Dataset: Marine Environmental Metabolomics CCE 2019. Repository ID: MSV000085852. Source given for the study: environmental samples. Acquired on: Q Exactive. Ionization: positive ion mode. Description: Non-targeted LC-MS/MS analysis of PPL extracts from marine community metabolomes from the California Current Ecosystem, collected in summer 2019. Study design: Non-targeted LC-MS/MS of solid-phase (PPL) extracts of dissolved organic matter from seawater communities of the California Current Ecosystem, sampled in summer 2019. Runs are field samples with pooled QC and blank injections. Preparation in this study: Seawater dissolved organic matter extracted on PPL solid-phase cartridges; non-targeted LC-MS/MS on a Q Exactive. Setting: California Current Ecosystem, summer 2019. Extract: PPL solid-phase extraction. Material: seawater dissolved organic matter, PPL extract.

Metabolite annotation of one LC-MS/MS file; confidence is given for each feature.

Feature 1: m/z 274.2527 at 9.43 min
# Minor [below 5%]
107.0860 [C8H11+ (C11H21N lost)] 149.1326
# Moderate [5-20%]
79.0549 [C6H7+ (C13H25N lost)] 93.0704 [C7H9+ (C12H23N lost)] 109.1015 [C8H13+ (C11H19N lost)] 121.1014 [C9H13+ (C10H19N lost)] 137.1325 [C10H17+ (C9H15N lost)] 256.2636
# Major [above 20% of base peak]
81.0705 [C6H9+ (C13H23N lost)] 95.0860 [C7H11+ (C12H21N lost)] 274.2523 [precursor]
Best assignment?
Composition C19H32N+; not identified further. Estimated probability 1.00.

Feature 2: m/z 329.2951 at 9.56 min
# Moderate [5-20%]
79.0549 [C6H7+] 81.0705 [C6H9+] 86.0970 [C5H12N+] 91.0548 [C7H7+] 95.0497 95.0860 [C7H11+] 96.0812 [C6H10N+] 105.0703 [C8H9+] 109.0653 119.0858 [C9H11+] 121.1014 [C9H13+] 125.1074 [C7H13N2+] 131.0856 [C10H11+ (C12H26N2 lost)] 133.1012 [C10H13+ (C12H24N2 lost)] 143.0857 [C11H11+ (C11H26N2 lost)] 145.1012 [C11H13+ (C11H24N2 lost)] 152.1434 [C10H18N+ (C12H19N lost)] 154.1590 [C10H20N+ (C12H17N lost)] 157.1008 [C12H13+ (C10H24N2 lost)] 166.1592 [C11H20N+ (C11H17N lost)] 171.1170 [C13H15+ (C9H22N2 lost)] 193.1705 [C12H21N2+ (C10H16 lost)] 195.1171 195.1858 [C12H23N2+ (C10H14 lost)] 209.1331 255.1381 269.1534 283.1691 311.1641
# Major [above 20% of base peak]
84.0814 [C5H10N+] 93.0704 [C7H9+] 98.0969 [C6H12N+] 107.0859 [C8H11+] 135.1169 [C10H15+ (C12H22N2 lost)] 232.2060 [C16H26N+ (C6H11N lost)] 329.2949 [precursor]
What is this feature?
Composition C22H37N2+; not identified further. Estimated probability 0.93.

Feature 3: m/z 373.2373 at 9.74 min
# Major [above 20% of base peak]
81.0706 [C6H9+] 91.0545 [C7H7+] 93.0705 [C7H9+] 95.0497 [C6H7O+] 95.0860 [C7H11+] 105.0703 [C8H9+] 107.0859 [C8H11+] 109.0653 [C7H9O+] 119.0859 [C9H11+] 121.1015 [C9H13+] 123.0809 [C8H11O+] 131.0856 [C10H11+] 133.0648 [C9H9O+] 133.1011 [C10H13+] 135.0808 [C9H11O+] 137.0964 [C9H13O+] 143.0858 [C11H11+] 145.1011 [C11H13+] 147.0806 [C10H11O+] 149.0961 [C10H13O+] 151.0755 [C9H11O2+] 157.1014 [C12H13+] 159.0808 [C11H11O+] 159.1170 [C12H15+] 161.0961 [C11H13O+] 165.0911 [C10H13O2+] 171.1169 [C13H15+] 183.1169 [C14H15+ (C9H18O4 lost)] 207.1383 [C13H19O2+ (C10H14O2 lost)] 211.1123 [C15H15O+ (C8H18O3 lost)] 257.1535 [C17H21O2+ (C6H12O2 lost)] 313.1794 341.1363 355.1898 355.2277 [C23H31O3+ (H2O lost)] 373.2402 [precursor]
What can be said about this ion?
Composition C23H33O4+; not identified further. Estimated probability 0.99.

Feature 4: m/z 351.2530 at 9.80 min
# Moderate [5-20%]
75.0924 91.0550 [C7H7+] 113.1162 135.1169 [C10H15+] 159.1171 [C12H15+ (C9H20O4 lost)] 199.1124 215.2313 241.1227 259.1333
# Major [above 20% of base peak]
79.0549 [C6H7+] 81.0705 [C6H9+] 82.0739 93.0703 [C7H9+] 95.0861 [C7H11+] 105.0703 [C8H9+] 107.0859 [C8H11+] 109.0651 [C7H9O+] 109.1017 [C8H13+] 112.1126 119.0860 [C9H11+] 121.1015 [C9H13+] 126.1282 131.0855 [C10H11+] 133.1011 [C10H13+] 143.1546 145.1015 [C11H13+] 147.1166 [C11H15+] 149.0962 [C10H13O+] 157.1012 [C12H13+ (C9H22O4 lost)] 161.0961 [C11H13O+ (C10H22O3 lost)] 161.1325 [C12H17+ (C9H18O4 lost)] 171.1170 [C13H15+ (C8H20O4 lost)] 185.1328 [C14H17+ (C7H18O4 lost)] 231.1382 277.1802 [C17H25O3+ (C4H10O lost)] 280.2827
Which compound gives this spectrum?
Ion C21H35O4+, likely [M+H]+ of C21H34O4; structure open. Estimated probability 0.95.
Structure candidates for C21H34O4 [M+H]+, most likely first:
- Tetrahydrocorticosterone, CC12CC(O)C3C(CCC4CC(O)CCC43C)C1CCC2C(=O)CO: 0.12
- Pregnanetriolone, CC(O)C1(O)CCC2C3CCC4CC(O)CCC4(C)C3C(=O)CC21C: 0.03
- something else: 0.85

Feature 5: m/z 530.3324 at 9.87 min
# Moderate [5-20%]
129.0700 [C10H9+] 135.0809 [C9H11O+] 143.0856 [C11H11+] 149.0961 [C10H13O+] 163.1118 [C11H15O+] 189.1280 [C13H17O+]
# Major [above 20% of base peak]
79.0549 [C6H7+] 81.0705 [C6H9+] 91.0548 [C7H7+] 93.0704 [C7H9+] 95.0860 [C7H11+] 105.0703 [C8H9+] 107.0859 [C8H11+] 109.1015 [C8H13+] 117.0701 [C9H9+] 119.0858 [C9H11+] 121.1015 [C9H13+] 131.0857 [C10H11+] 133.1013 [C10H13+] 135.1170 [C10H15+] 145.1012 [C11H13+] 147.1169 [C11H15+] 149.1326 [C11H17+] 157.1013 [C12H13+] 159.1170 [C12H15+] 161.1325 [C12H17+] 163.1483 [C12H19+] 171.1169 [C13H15+] 173.1325 [C13H17+] 175.1481 [C13H19+] 185.1326 [C14H17+] 199.1484 [C15H19+] 231.2106 [C17H27+] 241.1951 [C18H25+] 259.2057 [C18H27O+] 351.2528
What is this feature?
Ion C27H48NO9+, likely [M+NH4]+ of C27H44O9; structure open. Estimated probability 0.97.

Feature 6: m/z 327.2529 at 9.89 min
# Moderate [5-20%]
79.0549 [C6H7+] 83.0862 [C6H11+] 97.0654 [C6H9O+] 97.1018 [C7H13+] 99.0810 [C6H11O+] 109.0654 [C7H9O+] 113.0964 [C7H13O+] 131.0855 [C10H11+ (C9H24O4 lost)] 135.0806 [C9H11O+ (C10H24O3 lost)] 137.0962 [C9H13O+ (C10H22O3 lost)] 149.1327 [C11H17+ (C8H18O4 lost)] 151.1479 [C11H19+ (C8H16O4 lost)] 157.1011 [C12H13+ (C7H22O4 lost)] 175.1484 [C13H19+ (C6H16O4 lost)] 225.1280 253.1234 267.1394 309.1846
# Major [above 20% of base peak]
81.0705 [C6H9+] 91.0548 [C7H7+] 93.0705 [C7H9+] 95.0861 [C7H11+] 105.0703 [C8H9+] 107.0860 [C8H11+] 109.1016 [C8H13+] 119.0858 [C9H11+] 121.1015 [C9H13+] 123.1172 [C9H15+] 133.1014 [C10H13+ (C9H22O4 lost)] 135.1170 [C10H15+ (C9H20O4 lost)] 137.1326 [C10H17+ (C9H18O4 lost)] 147.1169 [C11H15+ (C8H20O4 lost)] 161.1326 [C12H17+ (C7H18O4 lost)] 217.1953 [C16H25+ (C3H10O4 lost)] 235.2057 [C16H27O+ (C3H8O3 lost)] 309.2426 [C19H33O3+ (H2O lost)]
What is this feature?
Composition C19H35O4+; not identified further. Estimated probability 1.00.

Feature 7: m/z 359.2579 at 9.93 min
# Major [above 20% of base peak]
79.0550 [C6H7+] 81.0705 [C6H9+] 91.0547 [C7H7+] 93.0704 [C7H9+] 95.0497 [C6H7O+] 95.0861 [C7H11+] 97.0651 [C6H9O+] 105.0703 [C8H9+] 107.0859 [C8H11+] 109.0653 [C7H9O+] 109.1015 [C8H13+] 117.0702 [C9H9+] 119.0859 [C9H11+] 121.1014 [C9H13+] 129.0549 [C6H9O3+] 129.0700 [C10H9+] 131.0857 [C10H11+] 133.1013 [C10H13+] 135.0807 [C9H11O+] 143.0856 [C11H11+] 145.1013 [C11H13+] 147.1168 [C11H15+] 157.1014 [C12H13+] 159.1169 [C12H15+] 161.0958 [C11H13O+ (C12H22O2 lost)] 169.1011 [C13H13+ (C10H22O3 lost)] 171.1170 [C13H15+ (C10H20O3 lost)] 173.1328 [C13H17+ (C10H18O3 lost)] 183.1172 [C14H15+ (C9H20O3 lost)] 185.1324 [C14H17+ (C9H18O3 lost)] 211.1484 [C16H19+ (C7H16O3 lost)] 267.2112 [C20H27+ (C3H8O3 lost)] 271.1691 [C18H23O2+ (C5H12O lost)] 299.1644 327.1594 359.2590 [precursor]
Best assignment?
Composition C23H35O3+; not identified further. Estimated probability 1.00.

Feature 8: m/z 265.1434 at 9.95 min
# Moderate [5-20%]
81.0705 [C6H9+ (C9H12O4 lost)] 93.0705 [C7H9+ (C8H12O4 lost)] 95.0860 [C7H11+ (C8H10O4 lost)] 105.0704 [C8H9+ (C7H12O4 lost)] 107.0860 [C8H11+ (C7H10O4 lost)] 109.0651 [C7H9O+ (C8H12O3 lost)] 109.1015 [C8H13+ (C7H8O4 lost)] 119.0859 [C9H11+ (C6H10O4 lost)] 121.0653 [C8H9O+ (C7H12O3 lost)] 121.1014 [C9H13+ (C6H8O4 lost)] 123.0812 [C8H11O+ (C7H10O3 lost)] 123.1170 131.0857 [C10H11+ (C5H10O4 lost)] 133.1010 [C10H13+ (C5H8O4 lost)] 135.0807 [C9H11O+ (C6H10O3 lost)] 145.1012 [C11H13+ (C4H8O4 lost)] 149.0962 [C10H13O+ (C5H8O3 lost)] 159.0806 [C11H11O+ (C4H10O3 lost)] 159.1166 [C12H15+ (C3H6O4 lost)] 163.0754 [C10H11O2+ (C5H10O2 lost)] 163.1120 [C11H15O+ (C4H6O3 lost)] 173.0963 [C12H13O+ (C3H8O3 lost)] 173.1324 175.1119 [C12H15O+ (C3H6O3 lost)] 177.0910 [C11H13O2+ (C4H8O2 lost)] 187.1121 187.1487 [C14H19+ (CH2O4 lost)] 191.1429 [C13H19O+ (C2H2O3 lost)] 205.1225 205.1586 215.1430 233.1178 247.1690 265.1445 [precursor]
# Major [above 20% of base peak]
191.1067 [C12H15O2+ (C3H6O2 lost)] 233.1537
Identity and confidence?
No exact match. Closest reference: 3a-hydroxy-3,5a,9-trimethyl-2H,3H,3aH,4H,5H,5aH,6H,7H,8H,9bH-naphtho[1,2-b]furan-2-one, CC1=C2C3OC(=O)C(C)C3(O)CCC2(C)CCC1 ([M+H]+ 251.1642), shifted by +13.9793 (+O -H2). Ion C15H21O4+, neutral C15H20O4. The formula is firmer than the structure.

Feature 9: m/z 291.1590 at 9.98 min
# Moderate [5-20%]
79.0549 [C6H7+] 81.0706 [C6H9+] 91.0548 [C7H7+] 93.0703 [C7H9+ (C10H14O4 lost)] 95.0862 [C7H11+ (C10H12O4 lost)] 105.0703 [C8H9+ (C9H14O4 lost)] 107.0860 [C8H11+ (C9H12O4 lost)] 109.0651 [C7H9O+ (C10H14O3 lost)] 109.1016 [C8H13+ (C9H10O4 lost)] 119.0857 [C9H11+ (C8H12O4 lost)] 121.1015 [C9H13+ (C8H10O4 lost)] 123.0443 123.0807 [C8H11O+ (C9H12O3 lost)] 131.0859 [C10H11+ (C7H12O4 lost)] 133.1014 [C10H13+ (C7H10O4 lost)] 135.0806 [C9H11O+ (C8H12O3 lost)] 143.0856 [C11H11+ (C6H12O4 lost)] 145.1014 [C11H13+ (C6H10O4 lost)] 147.1164 [C11H15+ (C6H8O4 lost)] 149.0961 [C10H13O+ (C7H10O3 lost)] 157.1012 [C12H13+ (C5H10O4 lost)] 161.0960 [C11H13O+ (C6H10O3 lost)] 171.1170 [C13H15+ (C4H8O4 lost)] 175.1118 [C12H15O+ (C5H8O3 lost)] 185.1324 [C14H17+ (C3H6O4 lost)] 189.0910 [C12H13O2+ (C5H10O2 lost)] 189.1274 [C13H17O+ (C4H6O3 lost)] 191.1434 213.1280 [C15H17O+ (C2H6O3 lost)] 217.1227 [C14H17O2+ (C3H6O2 lost)] 259.1330 273.1854 291.1594 [precursor]
# Major [above 20% of base peak]
137.0598 [C8H9O2+ (C9H14O2 lost)] 151.0755 [C9H11O2+ (C8H12O2 lost)] 231.1381 [C15H19O2+ (C2H4O2 lost)]
Best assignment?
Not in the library, but it fragments like parthenolide (C=C1C(=O)OC2C1CCC(C)=CCCC1(C)OC21) offset by +42.0106 = +C2H2O. Formula C17H22O4, [M+H]+. The link is tentative.

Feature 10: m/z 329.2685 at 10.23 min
# Major [above 20% of base peak]
79.0548 [C6H7+] 81.0705 [C6H9+] 83.0862 [C6H11+] 93.0704 [C7H9+] 95.0497 [C6H7O+] 95.0860 [C7H11+] 97.0655 [C6H9O+] 97.1016 [C7H13+] 105.0704 [C8H9+] 107.0858 [C8H11+] 109.1016 [C8H13+] 119.0859 [C9H11+] 121.1014 [C9H13+] 123.1171 [C9H15+] 131.0858 [C10H11+ (C9H26O4 lost)] 135.0805 [C9H11O+ (C10H26O3 lost)] 135.1170 [C10H15+ (C9H22O4 lost)] 143.0858 [C11H11+ (C8H26O4 lost)] 145.1013 [C11H13+ (C8H24O4 lost)] 149.0963 [C10H13O+ (C9H24O3 lost)] 149.1329 [C11H17+ (C8H20O4 lost)] 171.1169 [C13H15+ (C6H22O4 lost)] 173.0960 175.0755 187.1122 195.1175 199.1118 213.1264 219.2106 [C16H27+ (C3H10O4 lost)] 237.2215 [C16H29O+ (C3H8O3 lost)] 241.1224 269.1539 297.1851 311.2008 311.2585 [C19H35O3+ (H2O lost)] 311.3134
Which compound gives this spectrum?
Composition C19H37O4+; not identified further. Class: Glycerolipids. Estimated probability 1.00.

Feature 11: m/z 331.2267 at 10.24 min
# Moderate [5-20%]
79.0548 [C6H7+] 81.0705 [C6H9+] 91.0547 [C7H7+] 93.0704 [C7H9+] 95.0498 [C6H7O+] 95.0861 [C7H11+] 101.0603 [C5H9O2+] 105.0702 [C8H9+] 107.0860 [C8H11+] 109.0652 [C7H9O+] 117.0702 [C9H9+] 119.0858 [C9H11+] 121.1013 [C9H13+] 129.0700 [C10H9+] 131.0857 [C10H11+] 133.1013 [C10H13+ (C11H18O3 lost)] 143.0855 [C11H11+ (C10H20O3 lost)] 145.1013 [C11H13+ (C10H18O3 lost)] 147.1169 [C11H15+ (C10H16O3 lost)] 149.0963 [C10H13O+ (C11H18O2 lost)] 157.1012 [C12H13+ (C9H18O3 lost)] 171.1169 [C13H15+ (C8H16O3 lost)] 183.1173 [C14H15+ (C7H16O3 lost)] 185.1325 [C14H17+ (C7H14O3 lost)] 187.1479 [C14H19+ (C7H12O3 lost)] 189.1274 [C13H17O+ (C8H14O2 lost)] 203.1065 [C13H15O2+ (C8H16O lost)] 253.1591 [C18H21O+ (C3H10O2 lost)] 271.1698 [C18H23O2+ (C3H8O lost)] 299.1646 299.2010 [C20H27O2+ (CH4O lost)] 313.1802 313.2168 [C21H29O2+ (H2O lost)] 331.2273 [precursor]
# Major [above 20% of base peak]
105.0339 [C7H5O+] 257.1536 [C17H21O2+ (C4H10O lost)]
Best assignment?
Composition C21H31O3+; not identified further. Estimated probability 1.00.

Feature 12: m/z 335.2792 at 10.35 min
# Minor [below 5%]
83.0861 [C6H11+]
# Moderate [5-20%]
107.0707 [C4H11O3+] 151.0966 [C6H15O4+ (C12H24O lost)] 177.1123 335.2790 [precursor]
# Major [above 20% of base peak]
85.1018 89.0603 133.0861 195.1228 [C8H19O5+ (C10H20 lost)]
Best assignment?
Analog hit: Tetraethyleneglycol monobutyl ether | CCCCOCCOCCOCCOCCO | [M+H]+ | delta +84.0939 | +C6H12. Formula C18H38O5, [M+H]+. The formula is firmer than the structure.

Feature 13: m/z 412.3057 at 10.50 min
# Moderate [5-20%]
241.1545
# Major [above 20% of base peak]
79.0549 [C6H7+] 81.0705 [C6H9+] 85.1018 [C6H13+] 89.0603 90.0636 91.0548 [C7H7+] 93.0704 [C7H9+] 97.0653 [C6H9O+] 99.0445 [C5H7O2+] 103.0394 [C4H7O3+] 105.0703 [C8H9+] 107.0859 [C8H11+] 111.0808 [C7H11O+] 117.0702 [C9H9+] 119.0858 [C9H11+] 121.0651 [C8H9O+] 123.1170 [C9H15+] 129.0700 [C10H9+] 131.0706 [C6H11O3+] 131.0856 [C10H11+] 133.0862 133.1012 [C10H13+] 134.0896 139.0754 [C8H11O2+] 143.0857 [C11H11+] 145.1013 [C11H13+] 147.1169 [C11H15+] 153.0910 [C9H13O2+] 155.1431 [C10H19O+] 161.0961 [C11H13O+] 171.1018 [C9H15O3+] 171.1170 [C13H15+] 185.1540 [C11H21O2+] 189.1272 [C13H17O+] 395.3269
Best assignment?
Composition C23H42NO5+; not identified further. Estimated probability 1.00.

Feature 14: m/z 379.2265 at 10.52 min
# Minor [below 5%]
91.0548 [C7H7+] 93.0705 95.0497 121.1017 129.0182 143.0857 145.1013 157.1011 [C12H13+] 159.0806 [C11H11O+] 159.1167 173.1324 201.1279 [C14H17O+ (C11H14O2 lost)] 213.1277 361.2157 379.2309 [precursor]
# Moderate [5-20%]
105.0703 [C8H9+] 119.0858 [C9H11+] 147.0805 [C10H11O+] 171.1169 [C13H15+] 199.1118 [C14H15O+ (C11H16O2 lost)] 227.1068 [C15H15O2+ (C10H16O lost)] 241.1224 [C16H17O2+ (C9H14O lost)]
# Major [above 20% of base peak]
133.1013 [C10H13+]
Best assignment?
Composition C25H31O3+; not identified further. Estimated probability 0.99.

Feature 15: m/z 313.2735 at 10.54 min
# Minor [below 5%]
79.0549 [C6H7+] 85.0654 [C5H9O+] 89.0602 91.0547 [C7H7+] 93.0704 [C7H9+] 97.0654 [C6H9O+] 103.0757 [C5H11O2+] 105.0702 [C8H9+] 107.0860 [C8H11+] 111.1173 [C8H15+] 117.0914 [C6H13O2+ (C13H24O lost)] 119.0858 [C9H11+ (C10H26O3 lost)] 121.1014 [C9H13+ (C10H24O3 lost)] 129.0701 133.1011 [C10H13+ (C9H24O3 lost)] 135.1170 [C10H15+ (C9H22O3 lost)] 137.1326 [C10H17+ (C9H20O3 lost)] 143.0856 145.1008 [C11H13+ (C8H24O3 lost)] 157.1014 169.1012 171.1170 185.1319 239.2367 [C16H31O+ (C3H6O2 lost)] 263.1764 263.2024
# Moderate [5-20%]
81.0705 [C6H9+] 83.0861 [C6H11+] 97.1017 [C7H13+] 109.1015 [C8H13+] 123.1171 [C9H15+ (C10H22O3 lost)] 239.1431 257.2476 [C16H33O2+ (C3H4O lost)]
# Major [above 20% of base peak]
85.1017 [C6H13+] 95.0860 [C7H11+] 313.2736 [precursor]
Best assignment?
Composition C19H37O3+; not identified further. Estimated probability 1.00.

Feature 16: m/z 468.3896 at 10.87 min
# Minor [below 5%]
81.0705 83.0862 [C6H11+] 87.0445 95.0860 [C7H11+] 111.1172 117.0913 [C6H13O2+] 147.0654 450.2689
# Moderate [5-20%]
85.1018 [C6H13+] 97.1016 [C7H13+] 98.9847 115.0393 [C5H7O3+] 155.0105 177.1123 257.2473 [C16H33O2+] 283.1752 [C12H27O7+ (C12H27N lost)] 313.2741 451.3631 [C24H51O7+ (NH3 lost)]
# Major [above 20% of base peak]
89.0603 133.0861 314.2771
Annotation?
Ion C24H54NO7+, likely [M+NH4]+ of C24H50O7; structure open. Class: Organooxygen compounds. Estimated probability 0.93.
Structure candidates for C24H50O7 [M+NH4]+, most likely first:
- Hexaethylene glycol monododecyl ether, CCCCCCCCCCCCOCCOCCOCCOCCOCCOCCO: 0.46
- something else: 0.54

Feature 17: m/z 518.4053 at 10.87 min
# Minor [below 5%]
86.0970
# Major [above 20% of base peak]
104.1074 [C5H14NO+] 132.1021 [C6H14NO2+] 518.4053 [precursor]
Annotation?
Composition C28H56NO7+; not identified further. Estimated probability 0.98.

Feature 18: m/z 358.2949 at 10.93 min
# Minor [below 5%]
81.0707 [C6H9+] 83.0861 [C6H11+] 97.1017 [C7H13+] 107.0860 [C8H11+] 135.1172 [C10H15+] 149.1326 [C11H17+] 233.2262 [C17H29+ (C3H11NO4 lost)] 280.2634 [C18H34NO+ (C2H6O3 lost)]
# Moderate [5-20%]
95.0861 [C7H11+] 121.1013 [C9H13+] 340.2849 [C20H38NO3+ (H2O lost)]
# Major [above 20% of base peak]
90.0555 [C3H8NO2+]
What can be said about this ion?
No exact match. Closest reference: 2-(3-hydroxyheptadecanamido)acetic acid, CCCCCCCCCCCCCCC(O)CC(=O)NCC(=O)O ([M+H]+ 344.2795), shifted by +14.0157 (+CH2). That gives C20H39NO4 ([M+H]+). Most simply one more CH2 (methylated form or homolog), position undetermined. The formula is firmer than the structure.
